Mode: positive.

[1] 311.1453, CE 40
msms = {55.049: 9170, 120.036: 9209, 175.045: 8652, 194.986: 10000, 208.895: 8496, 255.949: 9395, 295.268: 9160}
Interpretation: Not annotated. RT = 11.2 min

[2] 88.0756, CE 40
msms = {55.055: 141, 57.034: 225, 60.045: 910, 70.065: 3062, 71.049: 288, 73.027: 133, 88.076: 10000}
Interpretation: C4H10NO+; most likely C4H9NO as [M+H]+. No structure assigned. RT = 9.5 min.
Candidates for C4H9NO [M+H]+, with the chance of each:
  3-aminobut-3-en-2-ol, C=C(N)C(C)O 0.12
  1-aminobut-3-en-1-ol, C=CCC(N)O 0.04
  2-methylazetidin-2-ol, CC1(O)CCN1 0.04
  not listed 0.80
Annotated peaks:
  m/z 57.034 C3H5O+ (loss of CH5N)
  m/z 60.045 C2H6NO+ (loss of C2H4)
  m/z 70.065 C4H8N+ (loss of H2O)
  m/z 71.049 C4H7O+ (loss of NH3)
  m/z 88.076 C4H10NO+ precursor

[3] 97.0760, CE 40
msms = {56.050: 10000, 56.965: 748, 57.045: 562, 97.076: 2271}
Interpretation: The ion is C5H9N2+. RT = 10.2 min.
Annotated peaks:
  m/z 56.050 C3H6N+ (loss of C2H3N)
  m/z 57.045 C2H5N2+ (loss of C3H4)
  m/z 97.076 C5H9N2+ precursor

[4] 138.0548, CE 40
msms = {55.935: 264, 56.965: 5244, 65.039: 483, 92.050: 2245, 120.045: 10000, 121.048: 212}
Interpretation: The ion is C7H8NO2+. Class: Benzene and substituted derivatives. RT = 8.6 min.
Annotated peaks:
  m/z 65.039 C5H5+ (loss of C2H3NO2)
  m/z 92.050 C6H6N+ (loss of CH2O2)
  m/z 120.045 C7H6NO+ (loss of H2O)

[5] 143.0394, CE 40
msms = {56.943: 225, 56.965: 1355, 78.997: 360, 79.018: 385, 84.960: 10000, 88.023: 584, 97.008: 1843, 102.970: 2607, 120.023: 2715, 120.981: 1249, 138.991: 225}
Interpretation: No confident match or formula. RT = 6.6 min

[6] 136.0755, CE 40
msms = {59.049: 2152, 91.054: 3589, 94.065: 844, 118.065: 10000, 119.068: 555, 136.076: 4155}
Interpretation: The ion is C8H10NO+. Possibly formed in the source. RT = 6.5 min.
Annotated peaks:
  m/z 59.049 C3H7O+ (loss of C5H3N)
  m/z 91.054 C7H7+ (loss of CH3NO)
  m/z 94.065 C6H8N+ (loss of C2H2O)
  m/z 118.065 C8H8N+ (loss of H2O)
  m/z 136.076 C8H10NO+ precursor

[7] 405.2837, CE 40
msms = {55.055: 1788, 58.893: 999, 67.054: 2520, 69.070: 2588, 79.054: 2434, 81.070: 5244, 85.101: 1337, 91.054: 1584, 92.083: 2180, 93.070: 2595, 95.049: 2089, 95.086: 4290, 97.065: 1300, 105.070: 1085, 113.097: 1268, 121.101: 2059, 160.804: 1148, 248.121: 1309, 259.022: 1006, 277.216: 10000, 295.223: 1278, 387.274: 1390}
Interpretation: C21H41O7+; most likely C21H40O7 as [M+H]+. No structure assigned. Class: Fatty Acyls. RT = 10.5 min.
Annotated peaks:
  m/z 55.055 C4H7+
  m/z 67.054 C5H7+
  m/z 69.070 C5H9+
  m/z 79.054 C6H7+
  m/z 81.070 C6H9+
  m/z 85.101 C6H13+
  m/z 91.054 C7H7+
  m/z 93.070 C7H9+
  m/z 95.049 C6H7O+
  m/z 95.086 C7H11+
  m/z 97.065 C6H9O+
  m/z 105.070 C8H9+
  m/z 113.097 C7H13O+
  m/z 121.101 C9H13+
  m/z 277.216 C18H29O2+
  m/z 387.274 C21H39O6+ (loss of H2O)

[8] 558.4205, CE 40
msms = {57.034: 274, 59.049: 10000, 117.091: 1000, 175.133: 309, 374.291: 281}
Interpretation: Best structure, with high confidence: PPG (9), CC(O)COC(C)COC(C)COC(C)COC(C)COC(C)COC(C)COC(C)COC(C)CO (C27H56O10, [M+NH4]+). Class: Organooxygen compounds. RT = 10.8 min.
Candidates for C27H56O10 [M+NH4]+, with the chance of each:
  PPG (9), CC(O)COC(C)COC(C)COC(C)COC(C)COC(C)COC(C)COC(C)COC(C)CO 0.97
  not listed 0.03
Annotated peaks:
  m/z 59.049 C3H7O+
  m/z 117.091 C6H13O2+

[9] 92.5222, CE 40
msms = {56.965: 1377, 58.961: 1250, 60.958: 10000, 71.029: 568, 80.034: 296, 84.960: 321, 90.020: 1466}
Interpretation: Unknown. RT = 6.5 min

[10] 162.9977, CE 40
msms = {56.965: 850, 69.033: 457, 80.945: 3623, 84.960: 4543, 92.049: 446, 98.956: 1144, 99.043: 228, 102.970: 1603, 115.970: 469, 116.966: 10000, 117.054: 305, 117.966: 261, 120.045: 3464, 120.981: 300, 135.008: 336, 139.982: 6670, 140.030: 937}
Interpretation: Unknown. RT = 6.5 min

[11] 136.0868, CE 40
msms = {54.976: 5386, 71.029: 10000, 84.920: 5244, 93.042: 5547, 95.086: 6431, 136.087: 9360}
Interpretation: No confident match or formula. RT = 11.2 min

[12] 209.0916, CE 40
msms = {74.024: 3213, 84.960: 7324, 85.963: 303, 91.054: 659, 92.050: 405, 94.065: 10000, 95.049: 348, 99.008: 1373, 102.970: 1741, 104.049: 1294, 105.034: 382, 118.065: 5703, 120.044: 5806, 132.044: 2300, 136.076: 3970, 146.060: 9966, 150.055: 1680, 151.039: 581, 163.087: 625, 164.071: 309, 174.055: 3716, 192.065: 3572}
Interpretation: C10H12N2O3, seen as [M+H]+. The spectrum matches Kynurenine, Nc1ccccc1C(=O)CC(N)C(=O)O (MSI level 2). Compound class: Organic oxygen compounds > Organooxygen compounds. RT = 6.5 min.
Annotated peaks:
  m/z 74.024 C2H4NO2+
  m/z 94.065 C6H8N+ (piece *c1ccccc1N)
  m/z 99.008 C4H3O3+
  m/z 104.049 C7H6N+
  m/z 118.065 C8H8N+ (loss of C2H5NO3)
  m/z 120.044 C7H6NO+ (piece *C(=O)c1ccccc1N)
  m/z 132.044 C8H6NO+ (loss of C2H7NO2)
  m/z 136.076 C8H10NO+ (piece *CC(=O)c1ccccc1N)
  m/z 146.060 C9H8NO+ (loss of CH5NO2)
  m/z 150.055 C8H8NO2+ (loss of C2H5NO)
  m/z 164.071 C9H10NO2+ (loss of CH3NO)
  m/z 174.055 C10H8NO2+ (loss of H2O + NH3)
  m/z 192.065 C10H10NO3+ (loss of NH3)

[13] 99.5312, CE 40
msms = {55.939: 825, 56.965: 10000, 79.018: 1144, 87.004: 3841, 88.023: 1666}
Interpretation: Unknown. RT = 8.3 min

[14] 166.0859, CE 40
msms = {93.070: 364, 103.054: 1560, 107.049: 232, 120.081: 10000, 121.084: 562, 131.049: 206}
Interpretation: C9H11NO2, seen as [M+H]+. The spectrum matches Phenylalanine, NC(Cc1ccccc1)C(=O)O (MSI level 2). RT = 6.2 min.
Annotated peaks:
  m/z 93.070 C7H9+ (loss of C2H3NO2)
  m/z 103.054 C8H7+ (loss of CH5NO2)
  m/z 107.049 C7H7O+ (loss of C2H5NO)
  m/z 120.081 C8H10N+ (loss of CH2O2)
  m/z 131.049 C9H7O+ (loss of H2O + NH3)

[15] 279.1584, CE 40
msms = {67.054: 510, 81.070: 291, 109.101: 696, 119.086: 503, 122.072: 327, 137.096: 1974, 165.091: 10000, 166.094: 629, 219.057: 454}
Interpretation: The ion is C16H23O4+. RT = 11.5 min.
Annotated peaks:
  m/z 67.054 C5H7+
  m/z 109.101 C8H13+
  m/z 119.086 C9H11+
  m/z 137.096 C9H13O+
  m/z 165.091 C10H13O2+

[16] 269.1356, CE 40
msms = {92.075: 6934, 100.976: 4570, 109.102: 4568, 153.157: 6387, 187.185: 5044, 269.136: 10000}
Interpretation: No confident match or formula. RT = 9.1 min

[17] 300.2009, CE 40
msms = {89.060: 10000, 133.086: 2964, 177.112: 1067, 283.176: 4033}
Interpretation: Best structure, with high confidence: Hexaethylene glycol, OCCOCCOCCOCCOCCOCCO (C12H26O7, [M+NH4]+). Class: Organooxygen compounds. RT = 7.3 min.
Candidates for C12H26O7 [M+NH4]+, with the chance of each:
  Hexaethylene glycol, OCCOCCOCCOCCOCCOCCO 0.94
  not listed 0.06
Annotated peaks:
  m/z 89.060 C4H9O2+ (piece *CCOCCO)
  m/z 133.086 C6H13O3+ (piece *CCOCCOCCO)
  m/z 283.176 C12H27O7+ (loss of NH3)

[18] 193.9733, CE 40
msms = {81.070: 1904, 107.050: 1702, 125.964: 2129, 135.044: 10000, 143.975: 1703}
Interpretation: Unassigned. RT = 11.2 min

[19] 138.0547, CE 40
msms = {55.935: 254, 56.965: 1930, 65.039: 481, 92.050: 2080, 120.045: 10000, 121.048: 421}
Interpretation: The ion is C7H8NO2+. RT = 7.7 min.
Annotated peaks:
  m/z 65.039 C5H5+ (loss of C2H3NO2)
  m/z 92.050 C6H6N+ (loss of CH2O2)
  m/z 120.045 C7H6NO+ (loss of H2O)

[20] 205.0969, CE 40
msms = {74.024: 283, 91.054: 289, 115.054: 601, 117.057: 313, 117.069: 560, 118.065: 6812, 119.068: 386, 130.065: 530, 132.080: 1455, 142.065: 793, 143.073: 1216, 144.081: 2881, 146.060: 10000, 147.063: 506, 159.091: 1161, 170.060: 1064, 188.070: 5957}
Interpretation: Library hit: Tryptophan; C11H12N2O2; [M+H]+; NC(Cc1c[nH]c2ccccc12)C(=O)O. Compound class: Organoheterocyclic compounds > Indoles and derivatives. RT = 7.6 min.
Annotated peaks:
  m/z 74.024 C2H4NO2+
  m/z 91.054 C7H7+
  m/z 115.054 C9H7+ (loss of C2H6N2O2)
  m/z 117.069 C9H9+ (loss of C2H4N2O2)
  m/z 118.065 C8H8N+ (piece *c1c[nH]c2ccccc12)
  m/z 130.065 C9H8N+ indolylmethyl (quinolinium)
  m/z 132.080 C9H10N+ (piece *Cc1c[nH]c2ccccc12)
  m/z 142.065 C10H8N+ (loss of CH5NO2)
  m/z 143.073 C10H9N+•
  m/z 144.081 C10H10N+ (loss of CH3NO2)
  m/z 146.060 C9H8NO+ (loss of C2H5NO)
  m/z 159.091 C10H11N2+ tryptophan immonium
  m/z 170.060 C11H8NO+ (loss of H2O + NH3)
  m/z 188.070 C11H10NO2+ (loss of NH3)

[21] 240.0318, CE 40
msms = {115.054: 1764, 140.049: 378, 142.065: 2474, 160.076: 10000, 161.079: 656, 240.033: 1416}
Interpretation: C10H10NO4S+; most likely C10H9NO4S as [M+H]+. No structure assigned. RT = 7.4 min.
Candidates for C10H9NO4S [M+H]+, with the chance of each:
  Cc1cc(OS(=O)(=O)O)nc2ccccc12 (in silico) 0.09
  quinolin-2-ylmethyl hydrogen sulfate, O=S(=O)(O)OCc1ccc2ccccc2n1 (in silico) 0.04
  not listed 0.87
Annotated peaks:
  m/z 115.054 C9H7+
  m/z 142.065 C10H8N+ (loss of H2O4S)
  m/z 160.076 C10H10NO+ (loss of SO3)
  m/z 240.033 C10H10NO4S+ precursor

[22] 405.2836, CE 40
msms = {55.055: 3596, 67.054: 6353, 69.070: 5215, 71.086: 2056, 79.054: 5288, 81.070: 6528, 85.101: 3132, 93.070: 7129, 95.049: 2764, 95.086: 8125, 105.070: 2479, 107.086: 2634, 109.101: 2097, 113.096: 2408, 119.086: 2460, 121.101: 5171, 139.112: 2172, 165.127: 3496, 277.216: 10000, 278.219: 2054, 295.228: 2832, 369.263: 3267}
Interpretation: C21H41O7+; most likely C21H40O7 as [M+H]+. No structure assigned. RT = 11.1 min.
Annotated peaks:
  m/z 55.055 C4H7+
  m/z 67.054 C5H7+
  m/z 69.070 C5H9+
  m/z 71.086 C5H11+
  m/z 79.054 C6H7+
  m/z 81.070 C6H9+
  m/z 85.101 C6H13+
  m/z 93.070 C7H9+
  m/z 95.049 C6H7O+
  m/z 95.086 C7H11+
  m/z 105.070 C8H9+
  m/z 107.086 C8H11+
  m/z 109.101 C8H13+
  m/z 113.096 C7H13O+
  m/z 119.086 C9H11+
  m/z 121.101 C9H13+
  m/z 139.112 C9H15O+
  m/z 165.127 C11H17O+
  m/z 277.216 C18H29O2+
  m/z 295.228 C18H31O3+
  m/z 369.263 C21H37O5+ (loss of 2 H2O)

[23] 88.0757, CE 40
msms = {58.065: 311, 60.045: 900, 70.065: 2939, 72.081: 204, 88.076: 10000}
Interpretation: C4H10NO+; most likely C4H9NO as [M+H]+. No structure assigned. RT = 10.4 min.
Candidates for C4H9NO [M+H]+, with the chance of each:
  Morpholine, C1COCCN1 0.41
  2-(1-Aziridinyl)ethanol, OCCN1CC1 0.05
  not listed 0.54
Annotated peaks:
  m/z 58.065 C3H8N+ (loss of CH2O)
  m/z 60.045 C2H6NO+ (loss of C2H4)
  m/z 70.065 C4H8N+ (loss of H2O)
  m/z 88.076 C4H10NO+ precursor

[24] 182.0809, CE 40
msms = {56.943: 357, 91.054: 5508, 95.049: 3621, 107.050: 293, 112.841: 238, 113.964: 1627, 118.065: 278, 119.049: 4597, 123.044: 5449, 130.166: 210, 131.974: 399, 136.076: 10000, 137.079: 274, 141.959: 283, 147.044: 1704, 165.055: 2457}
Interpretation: Neutral formula C9H11NO3 ([M+H]+); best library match Tyrosine, SMILES NC(Cc1ccc(O)cc1)C(=O)O. RT = 10.0 min.
Annotated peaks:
  m/z 91.054 C7H7+ (loss of C2H5NO3)
  m/z 95.049 C6H7O+ (loss of C3H5NO2)
  m/z 107.050 C7H7O+ (loss of C2H5NO2)
  m/z 118.065 C8H8N+ (loss of CH2O2 + H2O)
  m/z 119.049 C8H7O+ (loss of CH5NO2)
  m/z 123.044 C7H7O2+ (loss of C2H5NO)
  m/z 136.076 C8H10NO+ (loss of CH2O2)
  m/z 147.044 C9H7O2+ (loss of H2O + NH3)
  m/z 165.055 C9H9O3+ (loss of NH3)

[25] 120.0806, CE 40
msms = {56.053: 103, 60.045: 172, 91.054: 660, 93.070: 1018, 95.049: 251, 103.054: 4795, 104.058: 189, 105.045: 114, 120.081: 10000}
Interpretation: The ion is C8H10N+. RT = 11.4 min.
Annotated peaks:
  m/z 91.054 C7H7+ (loss of CH3N)
  m/z 93.070 C7H9+ (loss of HCN)
  m/z 103.054 C8H7+ (loss of NH3)
  m/z 120.081 C8H10N+ precursor

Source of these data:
Species: Canis lupus familiaris
Acquired on: Thermo Q Exactive Orbitrap
Sample metadata: material: serum; chromatography: Reversed phase; ACE Excel 2 C18-PFP (100 x 2.1mm, 2um)
Study: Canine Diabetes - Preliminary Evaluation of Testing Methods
